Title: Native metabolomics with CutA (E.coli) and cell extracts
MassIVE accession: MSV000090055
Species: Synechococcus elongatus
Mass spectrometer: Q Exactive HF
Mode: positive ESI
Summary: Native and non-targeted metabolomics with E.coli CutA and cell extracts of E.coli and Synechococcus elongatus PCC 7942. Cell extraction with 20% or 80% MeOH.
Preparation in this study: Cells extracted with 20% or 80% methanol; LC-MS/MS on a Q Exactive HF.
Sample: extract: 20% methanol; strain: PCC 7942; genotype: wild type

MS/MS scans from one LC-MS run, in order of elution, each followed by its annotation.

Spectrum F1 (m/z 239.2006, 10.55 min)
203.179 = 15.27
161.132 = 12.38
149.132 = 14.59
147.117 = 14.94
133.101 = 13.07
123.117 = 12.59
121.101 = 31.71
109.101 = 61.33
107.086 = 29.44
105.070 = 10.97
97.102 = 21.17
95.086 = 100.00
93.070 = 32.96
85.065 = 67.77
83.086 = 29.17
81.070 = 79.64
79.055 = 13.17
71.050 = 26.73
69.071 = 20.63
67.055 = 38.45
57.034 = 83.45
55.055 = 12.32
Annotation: C15H27O2+; most likely C15H26O2 as [M+H]+. No structure assigned.
Assigned peaks: 203.179 = C15H23+; 161.132 = C12H17+; 149.132 = C11H17+; 123.117 = C9H15+; 121.101 = C9H13+; 109.101 = C8H13+; 107.086 = C8H11+; 105.070 = C8H9+; 97.102 = C7H13+; 95.086 = C7H11+; 93.070 = C7H9+; 85.065 = C5H9O+; 83.086 = C6H11+; 81.070 = C6H9+; 79.055 = C6H7+; 71.050 = C4H7O+; 69.071 = C5H9+; 67.055 = C5H7+; 57.034 = C3H5O+; 55.055 = C4H7+

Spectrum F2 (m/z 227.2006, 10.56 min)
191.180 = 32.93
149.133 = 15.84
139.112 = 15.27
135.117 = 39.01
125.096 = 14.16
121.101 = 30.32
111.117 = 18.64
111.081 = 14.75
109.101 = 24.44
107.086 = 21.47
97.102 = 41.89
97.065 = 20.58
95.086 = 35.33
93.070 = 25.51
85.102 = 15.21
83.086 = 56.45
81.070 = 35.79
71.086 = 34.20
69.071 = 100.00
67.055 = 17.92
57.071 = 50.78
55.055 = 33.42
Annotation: The ion is C14H27O2+.
Assigned peaks: 191.180 = C14H23+; 149.133 = C11H17+; 139.112 = C9H15O+; 125.096 = C8H13O+; 121.101 = C9H13+; 111.117 = C8H15+; 111.081 = C7H11O+; 109.101 = C8H13+; 107.086 = C8H11+; 97.102 = C7H13+; 97.065 = C6H9O+; 95.086 = C7H11+; 93.070 = C7H9+; 85.102 = C6H13+; 83.086 = C6H11+; 81.070 = C6H9+; 71.086 = C5H11+; 69.071 = C5H9+; 67.055 = C5H7+; 57.071 = C4H9+; 55.055 = C4H7+

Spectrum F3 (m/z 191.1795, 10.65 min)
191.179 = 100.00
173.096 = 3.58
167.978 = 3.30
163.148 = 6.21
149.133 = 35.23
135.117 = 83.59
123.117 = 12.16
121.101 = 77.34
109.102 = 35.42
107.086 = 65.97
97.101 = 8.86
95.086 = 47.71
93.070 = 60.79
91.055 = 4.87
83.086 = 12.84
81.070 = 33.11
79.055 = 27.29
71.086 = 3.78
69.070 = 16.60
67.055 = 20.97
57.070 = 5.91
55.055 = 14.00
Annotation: The ion is C14H23+.
Assigned peaks: 191.179 = C14H23+ (precursor); 163.148 = C12H19+; 149.133 = C11H17+; 135.117 = C10H15+; 123.117 = C9H15+; 121.101 = C9H13+; 109.102 = C8H13+; 107.086 = C8H11+; 97.101 = C7H13+; 95.086 = C7H11+; 93.070 = C7H9+; 91.055 = C7H7+; 83.086 = C6H11+; 81.070 = C6H9+; 79.055 = C6H7+; 71.086 = C5H11+; 69.070 = C5H9+; 67.055 = C5H7+; 57.070 = C4H9+; 55.055 = C4H7+

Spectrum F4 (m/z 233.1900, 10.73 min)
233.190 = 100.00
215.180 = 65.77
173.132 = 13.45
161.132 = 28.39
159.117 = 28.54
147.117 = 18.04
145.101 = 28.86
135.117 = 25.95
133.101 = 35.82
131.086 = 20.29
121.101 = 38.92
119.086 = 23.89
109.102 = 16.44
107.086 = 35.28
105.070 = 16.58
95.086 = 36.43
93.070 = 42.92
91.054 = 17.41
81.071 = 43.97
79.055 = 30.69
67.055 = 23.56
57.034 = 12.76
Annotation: The ion is C16H25O+.
Assigned peaks: 233.190 = C16H25O+ (precursor); 215.180 = C16H23+; 173.132 = C13H17+; 161.132 = C12H17+; 159.117 = C12H15+; 147.117 = C11H15+; 145.101 = C11H13+; 135.117 = C10H15+; 133.101 = C10H13+; 131.086 = C10H11+; 121.101 = C9H13+; 119.086 = C9H11+; 109.102 = C8H13+; 107.086 = C8H11+; 105.070 = C8H9+; 95.086 = C7H11+; 93.070 = C7H9+; 91.054 = C7H7+; 81.071 = C6H9+; 79.055 = C6H7+; 67.055 = C5H7+; 57.034 = C3H5O+

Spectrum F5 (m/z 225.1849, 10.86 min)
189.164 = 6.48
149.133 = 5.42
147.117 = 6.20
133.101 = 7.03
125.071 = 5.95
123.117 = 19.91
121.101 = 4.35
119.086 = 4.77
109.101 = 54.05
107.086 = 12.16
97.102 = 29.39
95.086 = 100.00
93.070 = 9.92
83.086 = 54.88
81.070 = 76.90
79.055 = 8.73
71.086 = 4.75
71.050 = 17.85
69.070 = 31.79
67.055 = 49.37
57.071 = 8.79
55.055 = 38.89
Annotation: The ion is C14H25O2+.
Assigned peaks: 189.164 = C14H21+; 149.133 = C11H17+; 147.117 = C11H15+; 123.117 = C9H15+; 121.101 = C9H13+; 119.086 = C9H11+; 109.101 = C8H13+; 107.086 = C8H11+; 97.102 = C7H13+; 95.086 = C7H11+; 93.070 = C7H9+; 83.086 = C6H11+; 81.070 = C6H9+; 79.055 = C6H7+; 71.086 = C5H11+; 71.050 = C4H7O+; 69.070 = C5H9+; 67.055 = C5H7+; 57.071 = C4H9+; 55.055 = C4H7+

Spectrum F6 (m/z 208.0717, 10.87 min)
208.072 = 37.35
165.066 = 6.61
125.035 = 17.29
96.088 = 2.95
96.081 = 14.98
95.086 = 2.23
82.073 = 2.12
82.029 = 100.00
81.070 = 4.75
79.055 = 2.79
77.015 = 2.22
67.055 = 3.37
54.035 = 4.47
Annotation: C9H10N3O3+; most likely C9H9N3O3 as [M+H]+. No structure assigned.
Assigned peaks: 208.072 = C9H10N3O3+ (precursor); 165.066 = C8H9N2O2+; 125.035 = C5H5N2O2+; 96.081 = C6H10N+; 82.029 = C4H4NO+; 81.070 = C6H9+; 54.035 = C3H4N+

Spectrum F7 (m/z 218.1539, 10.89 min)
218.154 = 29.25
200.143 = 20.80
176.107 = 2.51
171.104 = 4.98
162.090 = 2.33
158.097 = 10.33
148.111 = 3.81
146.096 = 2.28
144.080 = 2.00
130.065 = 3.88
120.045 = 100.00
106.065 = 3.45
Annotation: C14H20NO+; most likely C14H19NO as [M+H]+. No structure assigned.
Assigned peaks: 218.154 = C14H20NO+ (precursor); 200.143 = C14H18N+; 158.097 = C11H12N+; 120.045 = C7H6NO+

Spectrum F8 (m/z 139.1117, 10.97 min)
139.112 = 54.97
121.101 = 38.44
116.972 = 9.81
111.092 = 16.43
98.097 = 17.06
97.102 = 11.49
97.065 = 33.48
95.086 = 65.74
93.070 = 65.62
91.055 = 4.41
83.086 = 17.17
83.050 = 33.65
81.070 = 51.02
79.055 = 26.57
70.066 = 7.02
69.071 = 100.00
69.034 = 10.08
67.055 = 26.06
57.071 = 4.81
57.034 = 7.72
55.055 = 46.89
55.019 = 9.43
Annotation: The ion is C9H15O+.
Assigned peaks: 139.112 = C9H15O+ (precursor); 121.101 = C9H13+; 97.102 = C7H13+; 97.065 = C6H9O+; 95.086 = C7H11+; 93.070 = C7H9+; 91.055 = C7H7+; 83.086 = C6H11+; 83.050 = C5H7O+; 81.070 = C6H9+; 79.055 = C6H7+; 69.071 = C5H9+; 69.034 = C4H5O+; 67.055 = C5H7+; 57.071 = C4H9+; 57.034 = C3H5O+; 55.055 = C4H7+; 55.019 = C3H3O+

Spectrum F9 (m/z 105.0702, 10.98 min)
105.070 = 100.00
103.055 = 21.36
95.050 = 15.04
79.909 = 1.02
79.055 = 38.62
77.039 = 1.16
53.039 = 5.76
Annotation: The ion is C8H9+.
Assigned peaks: 105.070 = C8H9+ (precursor); 79.055 = C6H7+; 53.039 = C4H5+

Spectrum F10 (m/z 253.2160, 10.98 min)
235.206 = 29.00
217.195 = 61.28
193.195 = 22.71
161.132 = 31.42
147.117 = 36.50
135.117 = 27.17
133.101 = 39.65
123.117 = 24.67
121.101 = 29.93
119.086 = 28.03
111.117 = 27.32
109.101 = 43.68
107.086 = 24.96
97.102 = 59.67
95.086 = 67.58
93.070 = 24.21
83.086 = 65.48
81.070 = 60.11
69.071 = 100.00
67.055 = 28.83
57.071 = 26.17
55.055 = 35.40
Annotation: The ion is C16H29O2+.
Assigned peaks: 235.206 = C16H27O+; 217.195 = C16H25+; 193.195 = C14H25+; 135.117 = C10H15+; 133.101 = C10H13+; 123.117 = C9H15+; 121.101 = C9H13+; 119.086 = C9H11+; 111.117 = C8H15+; 109.101 = C8H13+; 107.086 = C8H11+; 97.102 = C7H13+; 95.086 = C7H11+; 93.070 = C7H9+; 83.086 = C6H11+; 81.070 = C6H9+; 69.071 = C5H9+; 67.055 = C5H7+; 57.071 = C4H9+; 55.055 = C4H7+

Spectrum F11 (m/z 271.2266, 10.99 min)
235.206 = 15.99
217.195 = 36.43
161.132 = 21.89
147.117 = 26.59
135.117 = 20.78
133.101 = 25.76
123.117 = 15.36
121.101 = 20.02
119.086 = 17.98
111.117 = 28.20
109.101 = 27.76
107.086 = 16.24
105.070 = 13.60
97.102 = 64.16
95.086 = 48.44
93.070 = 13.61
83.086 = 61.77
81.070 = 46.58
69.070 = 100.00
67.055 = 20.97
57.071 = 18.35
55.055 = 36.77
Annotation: The ion is C16H31O3+. Likely class: Fatty Acyls.
Assigned peaks: 235.206 = C16H27O+; 217.195 = C16H25+; 147.117 = C11H15+; 135.117 = C10H15+; 133.101 = C10H13+; 123.117 = C9H15+; 121.101 = C9H13+; 119.086 = C9H11+; 111.117 = C8H15+; 109.101 = C8H13+; 107.086 = C8H11+; 105.070 = C8H9+; 97.102 = C7H13+; 95.086 = C7H11+; 93.070 = C7H9+; 83.086 = C6H11+; 81.070 = C6H9+; 69.070 = C5H9+; 67.055 = C5H7+; 57.071 = C4H9+; 55.055 = C4H7+

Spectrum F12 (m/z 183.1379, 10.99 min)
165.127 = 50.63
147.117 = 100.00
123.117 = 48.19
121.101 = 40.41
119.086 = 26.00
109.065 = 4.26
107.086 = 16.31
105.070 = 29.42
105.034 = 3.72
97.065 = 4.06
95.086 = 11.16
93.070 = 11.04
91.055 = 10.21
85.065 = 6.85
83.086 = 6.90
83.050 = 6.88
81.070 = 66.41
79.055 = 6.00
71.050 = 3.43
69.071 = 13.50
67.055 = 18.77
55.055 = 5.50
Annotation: The ion is C11H19O2+.
Assigned peaks: 165.127 = C11H17O+; 147.117 = C11H15+; 123.117 = C9H15+; 121.101 = C9H13+; 119.086 = C9H11+; 109.065 = C7H9O+; 107.086 = C8H11+; 105.070 = C8H9+; 97.065 = C6H9O+; 95.086 = C7H11+; 93.070 = C7H9+; 91.055 = C7H7+; 85.065 = C5H9O+; 83.086 = C6H11+; 83.050 = C5H7O+; 81.070 = C6H9+; 79.055 = C6H7+; 69.071 = C5H9+; 67.055 = C5H7+; 55.055 = C4H7+

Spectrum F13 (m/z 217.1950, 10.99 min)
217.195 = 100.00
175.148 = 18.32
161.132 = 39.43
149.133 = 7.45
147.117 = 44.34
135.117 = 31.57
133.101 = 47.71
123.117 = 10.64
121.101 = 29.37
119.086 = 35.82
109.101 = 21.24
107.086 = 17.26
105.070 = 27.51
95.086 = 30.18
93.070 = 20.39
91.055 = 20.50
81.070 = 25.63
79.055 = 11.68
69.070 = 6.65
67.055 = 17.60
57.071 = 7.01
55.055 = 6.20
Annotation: The ion is C16H25+. May be an in-source fragment of F10.
Assigned peaks: 217.195 = C16H25+ (precursor); 175.148 = C13H19+; 161.132 = C12H17+; 149.133 = C11H17+; 147.117 = C11H15+; 135.117 = C10H15+; 133.101 = C10H13+; 123.117 = C9H15+; 121.101 = C9H13+; 119.086 = C9H11+; 109.101 = C8H13+; 107.086 = C8H11+; 105.070 = C8H9+; 95.086 = C7H11+; 93.070 = C7H9+; 91.055 = C7H7+; 81.070 = C6H9+; 79.055 = C6H7+; 69.070 = C5H9+; 67.055 = C5H7+; 57.071 = C4H9+; 55.055 = C4H7+

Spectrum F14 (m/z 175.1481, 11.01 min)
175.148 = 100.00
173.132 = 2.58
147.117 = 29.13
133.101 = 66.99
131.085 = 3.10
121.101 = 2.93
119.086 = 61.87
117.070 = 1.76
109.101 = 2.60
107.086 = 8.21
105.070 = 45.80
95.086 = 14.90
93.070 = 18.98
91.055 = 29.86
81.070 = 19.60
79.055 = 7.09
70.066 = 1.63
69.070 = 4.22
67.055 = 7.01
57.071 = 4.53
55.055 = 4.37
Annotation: The ion is C13H19+. May be an in-source fragment. Co-elutes with F13, which gives this ion as a fragment: possibly formed in the source.
Assigned peaks: 175.148 = C13H19+ (precursor); 147.117 = C11H15+; 133.101 = C10H13+; 131.085 = C10H11+; 121.101 = C9H13+; 119.086 = C9H11+; 107.086 = C8H11+; 105.070 = C8H9+; 95.086 = C7H11+; 93.070 = C7H9+; 91.055 = C7H7+; 81.070 = C6H9+; 79.055 = C6H7+; 69.070 = C5H9+; 67.055 = C5H7+; 57.071 = C4H9+; 55.055 = C4H7+

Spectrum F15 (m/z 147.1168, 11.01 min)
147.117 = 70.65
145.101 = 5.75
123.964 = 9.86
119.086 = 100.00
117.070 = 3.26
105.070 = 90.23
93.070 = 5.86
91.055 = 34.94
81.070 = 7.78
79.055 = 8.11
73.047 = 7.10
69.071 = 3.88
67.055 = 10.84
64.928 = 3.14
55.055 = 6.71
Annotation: The ion is C11H15+.
Assigned peaks: 147.117 = C11H15+ (precursor); 119.086 = C9H11+; 105.070 = C8H9+; 93.070 = C7H9+; 91.055 = C7H7+; 81.070 = C6H9+; 79.055 = C6H7+; 67.055 = C5H7+; 55.055 = C4H7+

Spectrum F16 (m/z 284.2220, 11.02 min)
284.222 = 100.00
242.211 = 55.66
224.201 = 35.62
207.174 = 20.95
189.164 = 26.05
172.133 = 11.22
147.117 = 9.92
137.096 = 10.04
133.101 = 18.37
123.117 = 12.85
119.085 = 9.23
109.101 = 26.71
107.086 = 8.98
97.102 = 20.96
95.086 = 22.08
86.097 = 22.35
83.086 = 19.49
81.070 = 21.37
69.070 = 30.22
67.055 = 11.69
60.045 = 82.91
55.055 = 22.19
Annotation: The ion is C16H30NO3+.
Assigned peaks: 284.222 = C16H30NO3+ (precursor); 242.211 = C14H28NO2+; 224.201 = C14H26NO+; 207.174 = C14H23O+; 189.164 = C14H21+; 172.133 = C9H18NO2+; 147.117 = C11H15+; 137.096 = C9H13O+; 133.101 = C10H13+; 123.117 = C9H15+; 119.085 = C9H11+; 109.101 = C8H13+; 107.086 = C8H11+; 97.102 = C7H13+; 95.086 = C7H11+; 86.097 = C5H12N+; 83.086 = C6H11+; 81.070 = C6H9+; 69.070 = C5H9+; 67.055 = C5H7+; 60.045 = C2H6NO+; 55.055 = C4H7+

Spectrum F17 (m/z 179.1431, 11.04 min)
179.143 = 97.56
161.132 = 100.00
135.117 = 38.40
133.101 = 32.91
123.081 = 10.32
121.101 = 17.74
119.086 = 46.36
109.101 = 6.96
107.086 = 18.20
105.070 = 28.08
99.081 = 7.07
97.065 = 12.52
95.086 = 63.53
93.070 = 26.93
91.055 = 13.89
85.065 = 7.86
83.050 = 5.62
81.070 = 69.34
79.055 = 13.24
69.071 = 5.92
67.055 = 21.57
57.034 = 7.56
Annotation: Level 3: related to the [M+H-2H2O]+ ion of 12-Hydroxy lauric acid, O=C(O)CCCCCCCCCCCO, with -H2 (-2.0157 Da). Ion formula C12H19O+. The formula is firmer than the structure.
Assigned peaks: 179.143 = C12H19O+ (precursor); 161.132 = C12H17+; 135.117 = C10H15+; 133.101 = C10H13+; 123.081 = C8H11O+; 121.101 = C9H13+; 119.086 = C9H11+; 109.101 = C8H13+; 107.086 = C8H11+; 105.070 = C8H9+; 99.081 = C6H11O+; 97.065 = C6H9O+; 95.086 = C7H11+; 93.070 = C7H9+; 91.055 = C7H7+; 85.065 = C5H9O+; 83.050 = C5H7O+; 81.070 = C6H9+; 79.055 = C6H7+; 69.071 = C5H9+; 67.055 = C5H7+; 57.034 = C3H5O+

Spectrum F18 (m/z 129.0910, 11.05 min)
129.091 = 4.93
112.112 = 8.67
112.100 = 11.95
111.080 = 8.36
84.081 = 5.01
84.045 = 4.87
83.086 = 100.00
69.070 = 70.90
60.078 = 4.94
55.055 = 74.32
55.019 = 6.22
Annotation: C7H13O2+; most likely C7H12O2 as [M+H]+. No structure assigned. Likely class: Lactones.
Chance of each structure for C7H12O2 [M+H]+: CCC1CCCC(=O)O1, p=0.04; 4-butan-2-yloxetan-2-one, CCC(C)C1CC(=O)O1, p=0.04; CC1CCC(=O)OC1C, p=0.04; none of these, p=0.88
Assigned peaks: 129.091 = C7H13O2+ (precursor); 111.080 = C7H11O+; 83.086 = C6H11+; 69.070 = C5H9+; 55.055 = C4H7+; 55.019 = C3H3O+

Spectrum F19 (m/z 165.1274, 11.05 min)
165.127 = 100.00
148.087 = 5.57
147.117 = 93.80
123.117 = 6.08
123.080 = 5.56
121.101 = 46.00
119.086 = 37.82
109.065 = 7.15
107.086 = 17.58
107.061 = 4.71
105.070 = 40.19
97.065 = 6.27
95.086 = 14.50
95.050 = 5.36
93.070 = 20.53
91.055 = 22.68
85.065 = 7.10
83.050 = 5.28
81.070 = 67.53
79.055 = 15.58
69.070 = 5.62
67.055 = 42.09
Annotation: The ion is C11H17O+. Likely class: Organooxygen compounds.
Assigned peaks: 165.127 = C11H17O+ (precursor); 147.117 = C11H15+; 123.117 = C9H15+; 123.080 = C8H11O+; 121.101 = C9H13+; 119.086 = C9H11+; 109.065 = C7H9O+; 107.086 = C8H11+; 105.070 = C8H9+; 97.065 = C6H9O+; 95.086 = C7H11+; 95.050 = C6H7O+; 93.070 = C7H9+; 91.055 = C7H7+; 85.065 = C5H9O+; 83.050 = C5H7O+; 81.070 = C6H9+; 79.055 = C6H7+; 69.070 = C5H9+; 67.055 = C5H7+

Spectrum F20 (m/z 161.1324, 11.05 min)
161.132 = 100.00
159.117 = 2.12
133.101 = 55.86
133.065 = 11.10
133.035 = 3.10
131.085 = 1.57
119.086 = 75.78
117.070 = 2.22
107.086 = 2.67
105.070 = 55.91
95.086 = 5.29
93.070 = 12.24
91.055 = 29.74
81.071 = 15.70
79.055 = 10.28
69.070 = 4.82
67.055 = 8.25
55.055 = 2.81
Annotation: The ion is C12H17+. May be an in-source fragment of F17.
Assigned peaks: 161.132 = C12H17+ (precursor); 133.101 = C10H13+; 119.086 = C9H11+; 105.070 = C8H9+; 95.086 = C7H11+; 93.070 = C7H9+; 91.055 = C7H7+; 81.071 = C6H9+; 79.055 = C6H7+; 69.070 = C5H9+; 67.055 = C5H7+

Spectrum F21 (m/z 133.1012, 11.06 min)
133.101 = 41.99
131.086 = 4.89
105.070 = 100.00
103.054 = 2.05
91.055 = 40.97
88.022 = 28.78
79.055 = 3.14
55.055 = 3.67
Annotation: The ion is C10H13+. Likely class: Benzene and substituted derivatives. Possibly an in-source product of F16.
Assigned peaks: 133.101 = C10H13+ (precursor); 105.070 = C8H9+; 91.055 = C7H7+

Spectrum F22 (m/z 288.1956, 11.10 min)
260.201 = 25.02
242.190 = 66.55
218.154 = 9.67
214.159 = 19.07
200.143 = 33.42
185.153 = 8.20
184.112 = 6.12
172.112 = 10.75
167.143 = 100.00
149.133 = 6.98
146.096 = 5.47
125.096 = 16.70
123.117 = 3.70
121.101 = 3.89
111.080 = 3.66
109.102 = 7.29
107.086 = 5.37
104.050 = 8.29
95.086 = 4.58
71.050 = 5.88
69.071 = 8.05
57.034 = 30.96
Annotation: The ion is C18H26NO2+.
Assigned peaks: 260.201 = C17H26NO+; 242.190 = C17H24N+; 218.154 = C14H20NO+; 214.159 = C15H20N+; 200.143 = C14H18N+; 185.153 = C11H21O2+; 184.112 = C13H14N+; 172.112 = C12H14N+; 167.143 = C11H19O+; 149.133 = C11H17+; 146.096 = C10H12N+; 125.096 = C8H13O+; 109.102 = C8H13+; 107.086 = C8H11+; 104.050 = C7H6N+; 95.086 = C7H11+; 71.050 = C4H7O+; 69.071 = C5H9+; 57.034 = C3H5O+

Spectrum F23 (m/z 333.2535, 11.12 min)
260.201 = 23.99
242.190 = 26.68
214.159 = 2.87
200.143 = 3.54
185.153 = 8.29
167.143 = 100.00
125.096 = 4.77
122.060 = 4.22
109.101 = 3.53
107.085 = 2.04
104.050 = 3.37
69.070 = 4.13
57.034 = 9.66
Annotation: C20H33N2O2+ fits the precursor and fragments; [M+H]+ of C20H32N2O2. Structure not assigned.
Assigned peaks: 260.201 = C17H26NO+; 242.190 = C17H24N+; 185.153 = C11H21O2+; 167.143 = C11H19O+; 125.096 = C8H13O+; 122.060 = C7H8NO+; 69.070 = C5H9+; 57.034 = C3H5O+

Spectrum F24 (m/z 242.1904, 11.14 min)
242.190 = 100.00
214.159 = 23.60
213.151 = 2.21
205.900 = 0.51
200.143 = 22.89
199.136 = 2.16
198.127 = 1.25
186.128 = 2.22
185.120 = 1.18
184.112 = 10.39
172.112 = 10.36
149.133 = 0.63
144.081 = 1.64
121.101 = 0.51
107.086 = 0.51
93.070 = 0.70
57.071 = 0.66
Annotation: The ion is C17H24N+. Possibly an in-source product of F22.
Assigned peaks: 242.190 = C17H24N+ (precursor); 214.159 = C15H20N+; 200.143 = C14H18N+; 198.127 = C14H16N+; 186.128 = C13H16N+; 184.112 = C13H14N+; 172.112 = C12H14N+; 144.081 = C10H10N+

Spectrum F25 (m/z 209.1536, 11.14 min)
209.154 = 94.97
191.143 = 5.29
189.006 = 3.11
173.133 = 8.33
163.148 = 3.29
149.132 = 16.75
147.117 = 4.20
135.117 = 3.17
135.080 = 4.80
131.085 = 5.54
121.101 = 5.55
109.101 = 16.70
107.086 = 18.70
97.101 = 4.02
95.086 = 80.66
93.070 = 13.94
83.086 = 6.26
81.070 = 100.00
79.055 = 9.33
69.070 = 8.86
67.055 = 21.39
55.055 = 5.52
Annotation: The ion is C13H21O2+.
Assigned peaks: 209.154 = C13H21O2+ (precursor); 191.143 = C13H19O+; 173.133 = C13H17+; 149.132 = C11H17+; 147.117 = C11H15+; 135.080 = C9H11O+; 131.085 = C10H11+; 121.101 = C9H13+; 109.101 = C8H13+; 107.086 = C8H11+; 97.101 = C7H13+; 95.086 = C7H11+; 93.070 = C7H9+; 83.086 = C6H11+; 81.070 = C6H9+; 79.055 = C6H7+; 69.070 = C5H9+; 67.055 = C5H7+; 55.055 = C4H7+
